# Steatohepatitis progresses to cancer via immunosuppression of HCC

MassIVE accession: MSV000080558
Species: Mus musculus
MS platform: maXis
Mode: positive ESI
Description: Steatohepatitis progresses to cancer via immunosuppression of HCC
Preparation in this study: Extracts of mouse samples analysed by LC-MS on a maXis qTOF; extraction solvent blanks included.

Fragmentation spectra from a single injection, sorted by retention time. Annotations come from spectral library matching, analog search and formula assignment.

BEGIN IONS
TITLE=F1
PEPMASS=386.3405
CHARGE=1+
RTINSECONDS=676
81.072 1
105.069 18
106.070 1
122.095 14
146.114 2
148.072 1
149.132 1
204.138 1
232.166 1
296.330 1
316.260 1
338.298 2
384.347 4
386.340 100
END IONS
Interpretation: Ion C26H44NO+, likely [M+H]+ of C26H43NO; structure open. (p = 0.90).
Peak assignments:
- 105.069: C8H9+
- 122.095: C8H12N+
- 149.132: C11H17+
- 204.138: C13H18NO+ loss of C13H26
- 232.166: C15H22NO+ loss of C11H22
- 316.260: C21H34NO+ loss of C5H10
- 386.340: C26H44NO+ (precursor)

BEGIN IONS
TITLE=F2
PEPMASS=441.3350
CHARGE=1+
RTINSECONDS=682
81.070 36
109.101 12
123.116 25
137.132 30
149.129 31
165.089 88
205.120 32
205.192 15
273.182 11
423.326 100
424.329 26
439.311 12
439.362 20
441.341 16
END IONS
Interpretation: Ion C29H45O3+, likely [M+H]+ of C29H44O3; structure open. (p = 0.75).
Candidates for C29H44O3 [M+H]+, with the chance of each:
- Vatiquinone, CC(C)=CCCC(C)=CCCC(C)=CCCC(C)(O)CCC1=C(C)C(=O)C(C)=C(C)C1=O: 34%
- 13'-hydroxy-alpha-tocotrienol, CC(=CCCC(C)=CCCC(C)=CCCC1(C)CCc2c(C)c(O)c(C)c(C)c2O1)CO: 6%
- not listed: 60%
Peak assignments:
- 81.070: C6H9+
- 109.101: C8H13+
- 123.116: C9H15+
- 137.132: C10H17+
- 165.089: C10H13O2+
- 205.120: C13H17O2+
- 205.192: C15H25+
- 273.182: C18H25O2+ loss of C11H20O
- 423.326: C29H43O2+ loss of H2O

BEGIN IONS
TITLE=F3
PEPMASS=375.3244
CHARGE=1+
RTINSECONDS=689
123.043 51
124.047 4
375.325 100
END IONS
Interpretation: Ion formula C25H43O2+; adduct and structure open. (p = 0.99).
Candidates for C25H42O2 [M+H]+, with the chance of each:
- 2-nonadec-1-enylbenzene-1,3-diol, CCCCCCCCCCCCCCCCCC=Cc1c(O)cccc1O: 12%
- 2-nonadecylcyclohexa-2,5-diene-1,4-dione, CCCCCCCCCCCCCCCCCCCC1=CC(=O)C=CC1=O: 3%
- not listed: 85%
Peak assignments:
- 123.043: C7H7O2+
- 375.325: C25H43O2+ (precursor)

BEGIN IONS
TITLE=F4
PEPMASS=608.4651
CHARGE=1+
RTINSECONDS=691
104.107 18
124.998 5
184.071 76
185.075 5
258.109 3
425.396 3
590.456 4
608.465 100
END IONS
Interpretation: Lipid: LPC 24:0 (C32H66NO7P, [M+H]+).
Peak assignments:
- 104.107: C5H14NO+
- 124.998: C2H6O4P+
- 184.071: C5H15NO4P+
- 590.456: C32H65NO6P+ loss of H2O
- 608.465: C32H67NO7P+ (precursor)

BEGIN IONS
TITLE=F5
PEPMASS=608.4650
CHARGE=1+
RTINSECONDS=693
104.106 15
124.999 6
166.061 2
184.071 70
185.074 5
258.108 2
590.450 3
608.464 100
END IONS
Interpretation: LPC 24:0, C32H66NO7P, [M+H]+; lysophosphatidylcholine by its class-specific fragments.
Peak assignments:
- 104.106: C5H14NO+
- 124.999: C2H6O4P+
- 184.071: C5H15NO4P+
- 590.450: C32H65NO6P+ loss of H2O
- 608.464: C32H67NO7P+ (precursor)

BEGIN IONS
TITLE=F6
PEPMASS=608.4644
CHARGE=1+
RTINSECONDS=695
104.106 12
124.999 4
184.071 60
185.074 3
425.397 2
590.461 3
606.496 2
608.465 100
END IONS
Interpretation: Level 3: LPC 24:0 | C32H66NO7P | [M+H]+. Branching and the place of the chain on the backbone are not determined.
Peak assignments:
- 104.106: C5H14NO+
- 124.999: C2H6O4P+
- 184.071: C5H15NO4P+
- 425.397: C27H53O3+ loss of C5H14NO4P
- 608.465: C32H67NO7P+ (precursor)

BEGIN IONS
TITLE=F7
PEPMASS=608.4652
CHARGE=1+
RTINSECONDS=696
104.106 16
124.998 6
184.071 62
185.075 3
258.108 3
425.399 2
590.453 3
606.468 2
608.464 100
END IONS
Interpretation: lysophosphatidylcholine; LPC 24:0; C32H66NO7P; [M+H]+. The spectrum gives chain length, not branching or attachment site.
Peak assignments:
- 104.106: C5H14NO+
- 124.998: C2H6O4P+
- 184.071: C5H15NO4P+
- 590.453: C32H65NO6P+ loss of H2O
- 608.464: C32H67NO7P+ (precursor)

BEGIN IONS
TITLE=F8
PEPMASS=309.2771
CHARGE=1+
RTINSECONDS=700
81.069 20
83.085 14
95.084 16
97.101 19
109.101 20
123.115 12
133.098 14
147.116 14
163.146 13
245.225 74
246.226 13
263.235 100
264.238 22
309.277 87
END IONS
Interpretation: FA 18:2 ethyl ester, C20H36O2, [M+H]+ (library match).
Peak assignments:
- 81.069: C6H9+
- 83.085: C6H11+
- 95.084: C7H11+
- 97.101: C7H13+
- 109.101: C8H13+
- 123.115: C9H15+ loss of C11H22O2
- 147.116: C11H15+ loss of C9H22O2
- 163.146: C12H19+ loss of C8H18O2
- 245.225: C18H29+ loss of C2H8O2
- 263.235: C18H31O+ loss of C2H6O
- 309.277: C20H37O2+ (precursor)

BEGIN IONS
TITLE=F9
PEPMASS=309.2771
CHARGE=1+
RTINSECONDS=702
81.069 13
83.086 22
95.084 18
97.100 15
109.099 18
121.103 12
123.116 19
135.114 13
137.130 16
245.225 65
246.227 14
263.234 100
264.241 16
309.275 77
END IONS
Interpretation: Lipid FA 18:2 ethyl ester (C20H36O2, [M+H]+), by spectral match.
Peak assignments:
- 81.069: C6H9+
- 83.086: C6H11+
- 95.084: C7H11+
- 97.100: C7H13+
- 109.099: C8H13+
- 123.116: C9H15+ loss of C11H22O2
- 135.114: C10H15+ loss of C10H22O2
- 137.130: C10H17+ loss of C10H20O2
- 245.225: C18H29+ loss of C2H8O2
- 263.234: C18H31O+ loss of C2H6O
- 309.275: C20H37O2+ (precursor)

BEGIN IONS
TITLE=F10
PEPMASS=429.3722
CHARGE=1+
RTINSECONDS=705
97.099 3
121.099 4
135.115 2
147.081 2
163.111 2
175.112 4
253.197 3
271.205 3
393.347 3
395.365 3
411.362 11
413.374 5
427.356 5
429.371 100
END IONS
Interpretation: Ion formula C29H49O2+; adduct and structure open. (p = 0.98).
Peak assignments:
- 97.099: C7H13+
- 121.099: C9H13+
- 135.115: C10H15+
- 163.111: C11H15O+
- 175.112: C12H15O+
- 271.205: C19H27O+ loss of C10H22O
- 393.347: C29H45+ loss of 2 H2O
- 411.362: C29H47O+ loss of H2O
- 429.371: C29H49O2+ (precursor)

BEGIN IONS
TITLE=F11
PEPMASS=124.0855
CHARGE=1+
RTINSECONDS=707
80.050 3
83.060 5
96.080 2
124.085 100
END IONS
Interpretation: Ion formula C6H10N3+; adduct and structure open. (p = 0.93).
Peak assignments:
- 80.050: C5H6N+ loss of CH4N2
- 83.060: C4H7N2+ loss of C2H3N
- 124.085: C6H10N3+ (precursor)

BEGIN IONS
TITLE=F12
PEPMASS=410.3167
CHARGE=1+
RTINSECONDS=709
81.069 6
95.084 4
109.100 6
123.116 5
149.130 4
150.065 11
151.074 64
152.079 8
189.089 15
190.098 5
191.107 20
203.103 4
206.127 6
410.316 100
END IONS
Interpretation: Formula only (level 4): ion C28H42O2+; adduct uncertain.
Peak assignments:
- 81.069: C6H9+
- 95.084: C7H11+
- 109.100: C8H13+
- 123.116: C9H15+
- 149.130: C11H17+
- 151.074: C9H11O2+
- 189.089: C12H13O2+
- 191.107: C12H15O2+
- 203.103: C13H15O2+
- 410.316: C28H42O2+ (precursor)

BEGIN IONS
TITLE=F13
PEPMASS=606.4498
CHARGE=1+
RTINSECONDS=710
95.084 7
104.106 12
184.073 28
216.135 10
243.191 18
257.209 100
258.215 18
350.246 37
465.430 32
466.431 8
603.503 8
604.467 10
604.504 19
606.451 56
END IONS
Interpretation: Ion formula C32H65NO7P+; adduct and structure open. Likely class: Glycerophospholipids. (p = 0.99).
Peak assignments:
- 95.084: C7H11+
- 104.106: C5H14NO+
- 216.135: C14H18NO+
- 257.209: C15H29O3+
- 350.246: C17H37NO4P+
- 465.430: C30H57O3+ loss of C2H8NO4P
- 606.451: C32H65NO7P+ (precursor)

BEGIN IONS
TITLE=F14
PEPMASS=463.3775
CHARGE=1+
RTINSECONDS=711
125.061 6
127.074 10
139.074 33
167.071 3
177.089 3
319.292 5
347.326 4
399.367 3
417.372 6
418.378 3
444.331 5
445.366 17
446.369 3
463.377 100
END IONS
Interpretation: Ion formula C29H51O4+; adduct and structure open. (p = 0.99).
Peak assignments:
- 127.074: C7H11O2+
- 139.074: C8H11O2+
- 167.071: C9H11O3+
- 177.089: C11H13O2+
- 347.326: C24H43O+ loss of C5H8O3
- 417.372: C28H49O2+ loss of CH2O2
- 445.366: C29H49O3+ loss of H2O

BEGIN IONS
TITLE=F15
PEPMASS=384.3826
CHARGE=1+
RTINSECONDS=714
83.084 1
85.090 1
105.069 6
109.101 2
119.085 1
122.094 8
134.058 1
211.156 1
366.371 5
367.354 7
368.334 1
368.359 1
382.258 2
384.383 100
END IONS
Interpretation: Tentative composition C24H50NO2+. (p = 0.87).
Candidates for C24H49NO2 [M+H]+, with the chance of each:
- NAE 22:0, CCCCCCCCCCCCCCCCCCCCCC(=O)NCCO: 17%
- not listed: 83%
Peak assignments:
- 83.084: C6H11+
- 105.069: C8H9+
- 109.101: C8H13+
- 119.085: C9H11+
- 122.094: C8H12N+
- 366.371: C24H48NO+ loss of H2O
- 367.354: C24H47O2+ loss of NH3
- 384.383: C24H50NO2+ (precursor)

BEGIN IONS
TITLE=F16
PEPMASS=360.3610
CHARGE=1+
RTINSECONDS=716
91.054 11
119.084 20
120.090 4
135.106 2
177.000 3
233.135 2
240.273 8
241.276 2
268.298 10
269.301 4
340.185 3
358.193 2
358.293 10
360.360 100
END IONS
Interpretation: Ion formula C25H46N+; adduct and structure open. (p = 0.98).
Peak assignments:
- 91.054: C7H7+
- 119.084: C9H11+
- 268.298: C18H38N+ loss of C7H8
- 360.360: C25H46N+ (precursor)

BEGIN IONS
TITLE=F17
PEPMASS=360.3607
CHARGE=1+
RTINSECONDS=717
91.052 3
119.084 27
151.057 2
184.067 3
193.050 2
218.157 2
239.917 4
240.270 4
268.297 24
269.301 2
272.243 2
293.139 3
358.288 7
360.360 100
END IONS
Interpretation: Ion formula C25H46N+; adduct and structure open. (p = 0.98).
Peak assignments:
- 119.084: C9H11+
- 268.297: C18H38N+ loss of C7H8
- 360.360: C25H46N+ (precursor)

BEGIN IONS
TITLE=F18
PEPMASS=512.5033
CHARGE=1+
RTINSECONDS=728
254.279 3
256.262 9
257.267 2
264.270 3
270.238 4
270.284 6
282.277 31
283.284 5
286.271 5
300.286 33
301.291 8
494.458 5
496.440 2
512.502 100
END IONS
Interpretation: Ion formula C32H66NO3+; adduct and structure open. (p = 0.98).
Peak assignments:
- 254.279: C17H36N+
- 256.262: C16H34NO+
- 270.238: C16H32NO2+
- 282.277: C18H36NO+
- 286.271: C17H36NO2+
- 300.286: C18H38NO2+
- 512.502: C32H66NO3+ (precursor)

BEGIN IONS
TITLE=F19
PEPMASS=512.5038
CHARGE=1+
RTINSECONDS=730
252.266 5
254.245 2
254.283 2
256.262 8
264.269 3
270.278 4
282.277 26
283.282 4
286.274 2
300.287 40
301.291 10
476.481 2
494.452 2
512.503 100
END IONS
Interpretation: Ion formula C32H66NO3+; adduct and structure open. (p = 0.98).
Peak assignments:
- 252.266: C17H34N+
- 254.245: C16H32NO+
- 254.283: C17H36N+
- 256.262: C16H34NO+
- 264.269: C18H34N+
- 270.278: C17H36NO+
- 282.277: C18H36NO+
- 286.274: C17H36NO2+
- 300.287: C18H38NO2+
- 476.481: C32H62NO+ loss of 2 H2O
- 512.503: C32H66NO3+ (precursor)

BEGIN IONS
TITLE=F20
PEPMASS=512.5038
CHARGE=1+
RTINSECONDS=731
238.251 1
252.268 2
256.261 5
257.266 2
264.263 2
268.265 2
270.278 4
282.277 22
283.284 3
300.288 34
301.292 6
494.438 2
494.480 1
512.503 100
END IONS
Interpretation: Ion formula C32H66NO3+; adduct and structure open. (p = 0.98).
Peak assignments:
- 238.251: C16H32N+
- 252.268: C17H34N+
- 256.261: C16H34NO+
- 270.278: C17H36NO+
- 282.277: C18H36NO+
- 300.288: C18H38NO2+
- 512.503: C32H66NO3+ (precursor)
